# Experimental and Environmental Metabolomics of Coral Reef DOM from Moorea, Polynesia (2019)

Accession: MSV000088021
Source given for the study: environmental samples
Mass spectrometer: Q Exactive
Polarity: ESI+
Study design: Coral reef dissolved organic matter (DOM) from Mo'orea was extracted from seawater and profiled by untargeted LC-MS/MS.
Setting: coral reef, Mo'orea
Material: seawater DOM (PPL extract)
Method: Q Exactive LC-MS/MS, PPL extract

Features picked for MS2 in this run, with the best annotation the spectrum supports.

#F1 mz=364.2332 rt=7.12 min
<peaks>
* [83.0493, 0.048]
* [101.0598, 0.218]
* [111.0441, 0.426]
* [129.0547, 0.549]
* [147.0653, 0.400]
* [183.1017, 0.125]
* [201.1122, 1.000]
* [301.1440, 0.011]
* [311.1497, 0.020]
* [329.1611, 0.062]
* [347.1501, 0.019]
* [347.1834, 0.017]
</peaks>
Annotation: Ion C17H34NO7+, likely [M+NH4]+ of C17H30O7; structure open.
Fragment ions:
m/z 83.0493 C5H7O+
m/z 101.0598 C5H9O2+
m/z 111.0441 C6H7O2+
m/z 147.0653 C6H11O4+
m/z 183.1017 C10H15O3+
m/z 201.1122 C10H17O4+

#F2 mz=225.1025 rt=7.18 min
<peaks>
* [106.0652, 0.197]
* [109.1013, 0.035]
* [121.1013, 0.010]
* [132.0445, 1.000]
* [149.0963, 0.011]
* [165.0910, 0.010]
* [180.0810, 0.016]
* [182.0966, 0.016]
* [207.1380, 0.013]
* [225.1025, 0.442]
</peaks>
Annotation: Ion formula C14H13N2O+; adduct and structure open.
Fragment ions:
m/z 106.0652 C7H8N+
m/z 132.0445 C8H6NO+ (loss of C6H7N)
m/z 225.1025 C14H13N2O+ precursor

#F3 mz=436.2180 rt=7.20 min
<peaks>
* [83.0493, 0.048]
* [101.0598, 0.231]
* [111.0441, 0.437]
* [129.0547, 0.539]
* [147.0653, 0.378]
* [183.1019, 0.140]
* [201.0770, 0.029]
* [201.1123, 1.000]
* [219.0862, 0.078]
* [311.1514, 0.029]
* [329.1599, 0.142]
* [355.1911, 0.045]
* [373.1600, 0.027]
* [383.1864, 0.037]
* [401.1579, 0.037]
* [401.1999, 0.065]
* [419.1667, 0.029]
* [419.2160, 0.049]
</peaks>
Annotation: Ion C19H34NO10+, likely [M+NH4]+ of C19H30O10; structure open.
Fragment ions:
m/z 83.0493 C5H7O+
m/z 101.0598 C5H9O2+
m/z 111.0441 C6H7O2+
m/z 147.0653 C6H11O4+
m/z 183.1019 C10H15O3+
m/z 201.1123 C10H17O4+
m/z 219.0862 C9H15O6+
m/z 329.1599 C16H25O7+

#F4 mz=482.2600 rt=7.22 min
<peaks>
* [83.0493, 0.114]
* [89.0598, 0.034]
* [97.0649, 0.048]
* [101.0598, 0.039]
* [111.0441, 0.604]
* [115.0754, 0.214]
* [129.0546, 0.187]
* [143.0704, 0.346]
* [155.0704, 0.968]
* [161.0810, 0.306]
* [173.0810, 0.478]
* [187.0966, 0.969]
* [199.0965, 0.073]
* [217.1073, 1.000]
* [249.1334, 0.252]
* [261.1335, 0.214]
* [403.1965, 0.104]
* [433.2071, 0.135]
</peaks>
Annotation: Ion C21H40NO11+, likely [M+NH4]+ of C21H36O11; structure open.
Fragment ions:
m/z 83.0493 C5H7O+
m/z 97.0649 C6H9O+
m/z 111.0441 C6H7O2+
m/z 115.0754 C6H11O2+
m/z 143.0704 C7H11O3+
m/z 155.0704 C8H11O3+
m/z 161.0810 C7H13O4+
m/z 173.0810 C8H13O4+
m/z 187.0966 C9H15O4+
m/z 199.0965 C10H15O4+
m/z 217.1073 C10H17O5+
m/z 249.1334 C11H21O6+
m/z 261.1335 C12H21O6+
m/z 403.1965 C19H31O9+ (loss of C2H9NO2)
m/z 433.2071 C20H33O10+ (loss of CH7NO)

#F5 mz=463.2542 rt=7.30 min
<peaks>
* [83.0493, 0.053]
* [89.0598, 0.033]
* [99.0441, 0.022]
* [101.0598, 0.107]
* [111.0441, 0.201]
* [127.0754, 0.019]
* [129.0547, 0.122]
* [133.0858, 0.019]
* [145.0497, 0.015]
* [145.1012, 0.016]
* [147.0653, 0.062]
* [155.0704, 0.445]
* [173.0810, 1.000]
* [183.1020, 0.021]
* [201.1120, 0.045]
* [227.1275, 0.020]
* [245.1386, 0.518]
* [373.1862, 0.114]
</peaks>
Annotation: Ion C22H39O10+, likely [M+H]+ of C22H38O10; structure open.
Fragment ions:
m/z 83.0493 C5H7O+
m/z 101.0598 C5H9O2+
m/z 111.0441 C6H7O2+
m/z 147.0653 C6H11O4+
m/z 155.0704 C8H11O3+
m/z 173.0810 C8H13O4+
m/z 201.1120 C10H17O4+
m/z 245.1386 C12H21O5+
m/z 373.1862 C18H29O8+ (loss of C4H10O2)

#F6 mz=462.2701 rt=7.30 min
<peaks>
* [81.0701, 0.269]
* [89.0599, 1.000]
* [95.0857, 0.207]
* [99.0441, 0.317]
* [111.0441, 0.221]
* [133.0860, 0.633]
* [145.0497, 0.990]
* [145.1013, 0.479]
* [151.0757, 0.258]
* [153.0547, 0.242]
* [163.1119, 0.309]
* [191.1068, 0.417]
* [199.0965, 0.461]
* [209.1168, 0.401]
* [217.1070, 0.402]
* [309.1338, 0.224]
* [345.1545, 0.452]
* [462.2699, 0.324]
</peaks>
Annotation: Ion C22H40NO9+, likely [M+NH4]+ of C22H36O9; structure open.
Fragment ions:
m/z 81.0701 C6H9+
m/z 89.0599 C4H9O2+
m/z 95.0857 C7H11+
m/z 99.0441 C5H7O2+
m/z 111.0441 C6H7O2+
m/z 133.0860 C6H13O3+
m/z 145.0497 C6H9O4+
m/z 145.1013 C11H13+
m/z 151.0757 C9H11O2+
m/z 153.0547 C8H9O3+
m/z 163.1119 C11H15O+
m/z 191.1068 C12H15O2+
m/z 199.0965 C10H15O4+
m/z 209.1168 C12H17O3+
m/z 217.1070 C10H17O5+
m/z 345.1545 C16H25O8+
m/z 462.2699 C22H40NO9+ precursor

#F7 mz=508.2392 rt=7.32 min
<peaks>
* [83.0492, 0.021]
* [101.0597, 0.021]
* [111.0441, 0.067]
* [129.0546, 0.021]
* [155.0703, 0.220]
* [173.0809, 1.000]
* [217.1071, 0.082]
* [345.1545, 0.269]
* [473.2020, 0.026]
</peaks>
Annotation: Ion C22H38NO12+, likely [M+NH4]+ of C22H34O12; structure open. Class: Carboxylic acids and derivatives.
Fragment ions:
m/z 111.0441 C6H7O2+
m/z 155.0703 C8H11O3+
m/z 173.0809 C8H13O4+
m/z 217.1071 C10H17O5+
m/z 345.1545 C16H25O8+
Candidates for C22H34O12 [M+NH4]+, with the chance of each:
O=C(O)CCCCC(=O)OCCOC(=O)CCCCC(=O)OCCOC(=O)CCCCC(=O)O (in silico), p=0.19
bis[2-[2-(4-oxobutanoyloxy)ethoxy]ethyl] hexanedioate, O=CCCC(=O)OCCOCCOC(=O)CCCCC(=O)OCCOCCOC(=O)CCC=O, p=0.03
something else, p=0.78

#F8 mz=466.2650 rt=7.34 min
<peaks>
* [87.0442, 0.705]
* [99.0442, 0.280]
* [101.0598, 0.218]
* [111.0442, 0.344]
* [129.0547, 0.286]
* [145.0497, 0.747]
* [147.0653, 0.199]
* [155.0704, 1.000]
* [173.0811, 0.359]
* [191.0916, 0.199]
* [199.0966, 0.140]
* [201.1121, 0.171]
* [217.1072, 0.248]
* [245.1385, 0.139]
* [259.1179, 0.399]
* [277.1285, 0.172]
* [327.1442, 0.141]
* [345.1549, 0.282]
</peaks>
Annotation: Ion C21H40NO10+, likely [M+NH4]+ of C21H36O10; structure open. Class: Carboxylic acids and derivatives.
Fragment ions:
m/z 87.0442 C4H7O2+
m/z 99.0442 C5H7O2+
m/z 101.0598 C5H9O2+
m/z 111.0442 C6H7O2+
m/z 145.0497 C6H9O4+
m/z 147.0653 C6H11O4+
m/z 155.0704 C8H11O3+
m/z 173.0811 C8H13O4+
m/z 191.0916 C8H15O5+
m/z 199.0966 C10H15O4+
m/z 201.1121 C10H17O4+
m/z 217.1072 C10H17O5+
m/z 245.1385 C12H21O5+
m/z 259.1179 C12H19O6+
m/z 277.1285 C12H21O7+

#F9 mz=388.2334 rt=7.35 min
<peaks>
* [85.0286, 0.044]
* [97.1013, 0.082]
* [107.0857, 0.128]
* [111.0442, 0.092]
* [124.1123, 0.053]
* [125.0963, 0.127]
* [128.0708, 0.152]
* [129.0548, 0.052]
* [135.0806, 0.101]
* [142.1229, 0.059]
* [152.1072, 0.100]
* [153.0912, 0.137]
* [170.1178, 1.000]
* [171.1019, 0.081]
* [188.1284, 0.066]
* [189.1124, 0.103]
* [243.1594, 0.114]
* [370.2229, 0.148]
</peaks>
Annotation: Ion C19H34NO7+, likely [M+H]+ of C19H33NO7; structure open.
Fragment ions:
m/z 85.0286 C4H5O2+
m/z 97.1013 C7H13+
m/z 107.0857 C8H11+
m/z 111.0442 C6H7O2+
m/z 124.1123 C8H14N+
m/z 125.0963 C8H13O+
m/z 128.0708 C6H10NO2+
m/z 135.0806 C9H11O+
m/z 142.1229 C8H16NO+
m/z 152.1072 C9H14NO+
m/z 153.0912 C9H13O2+
m/z 170.1178 C9H16NO2+
m/z 171.1019 C9H15O3+
m/z 188.1284 C9H18NO3+
m/z 189.1124 C9H17O4+
m/z 243.1594 C13H23O4+
m/z 370.2229 C19H32NO6+ (loss of H2O)

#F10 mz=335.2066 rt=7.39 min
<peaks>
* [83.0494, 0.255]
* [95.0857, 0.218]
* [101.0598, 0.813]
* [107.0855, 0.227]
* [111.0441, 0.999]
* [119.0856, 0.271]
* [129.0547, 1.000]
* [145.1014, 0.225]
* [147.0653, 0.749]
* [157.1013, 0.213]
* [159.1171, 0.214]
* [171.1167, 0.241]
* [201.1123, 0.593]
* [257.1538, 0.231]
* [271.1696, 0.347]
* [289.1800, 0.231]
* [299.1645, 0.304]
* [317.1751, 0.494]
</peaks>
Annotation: Ion C16H31O7+, likely [M+H]+ of C16H30O7; structure open.
Fragment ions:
m/z 83.0494 C5H7O+
m/z 95.0857 C7H11+
m/z 101.0598 C5H9O2+
m/z 107.0855 C8H11+
m/z 111.0441 C6H7O2+
m/z 119.0856 C9H11+
m/z 145.1014 C11H13+
m/z 147.0653 C6H11O4+
m/z 157.1013 C12H13+
m/z 159.1171 C12H15+
m/z 171.1167 C13H15+
m/z 201.1123 C10H17O4+

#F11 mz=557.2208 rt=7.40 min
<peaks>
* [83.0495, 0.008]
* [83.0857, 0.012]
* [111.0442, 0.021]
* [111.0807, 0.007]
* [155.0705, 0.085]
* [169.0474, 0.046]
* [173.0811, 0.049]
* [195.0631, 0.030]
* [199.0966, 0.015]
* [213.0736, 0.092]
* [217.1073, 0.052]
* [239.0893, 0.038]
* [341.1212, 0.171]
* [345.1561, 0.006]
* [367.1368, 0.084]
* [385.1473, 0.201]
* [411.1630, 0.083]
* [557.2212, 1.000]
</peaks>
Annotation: Ion C24H38NaO13+, likely [M+Na]+ of C24H38O13; structure open.
Fragment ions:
m/z 83.0857 C6H11+
m/z 111.0442 C6H7O2+
m/z 155.0705 C8H11O3+
m/z 169.0474 C6H10NaO4+
m/z 173.0811 C8H13O4+
m/z 195.0631 C8H12NaO4+
m/z 199.0966 C10H15O4+
m/z 213.0736 C8H14NaO5+
m/z 217.1073 C10H17O5+
m/z 239.0893 C10H16NaO5+
m/z 341.1212 C14H22NaO8+
m/z 367.1368 C16H24NaO8+
m/z 385.1473 C16H26NaO9+
m/z 411.1630 C18H28NaO9+
m/z 557.2212 C24H38NaO13+ precursor
Candidates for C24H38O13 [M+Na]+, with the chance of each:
O=C(O)CCCCC(=O)OCCOC(=O)CCCCC(=O)OCCOC(=O)CCCCC(=O)OCCO (in silico), p=0.17
something else, p=0.83

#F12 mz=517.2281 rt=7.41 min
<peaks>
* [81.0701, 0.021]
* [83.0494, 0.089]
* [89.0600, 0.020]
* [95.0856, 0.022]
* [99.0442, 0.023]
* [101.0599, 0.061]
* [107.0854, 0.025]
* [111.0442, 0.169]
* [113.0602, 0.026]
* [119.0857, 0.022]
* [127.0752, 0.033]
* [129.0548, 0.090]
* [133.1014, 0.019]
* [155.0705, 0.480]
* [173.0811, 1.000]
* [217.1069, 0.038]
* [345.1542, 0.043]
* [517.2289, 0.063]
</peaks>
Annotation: Best ion formula, uncertain: C24H37O12+.
Fragment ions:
m/z 83.0494 C5H7O+
m/z 101.0599 C5H9O2+
m/z 111.0442 C6H7O2+
m/z 155.0705 C8H11O3+
m/z 173.0811 C8H13O4+
m/z 345.1542 C16H25O8+
m/z 517.2289 C24H37O12+ precursor
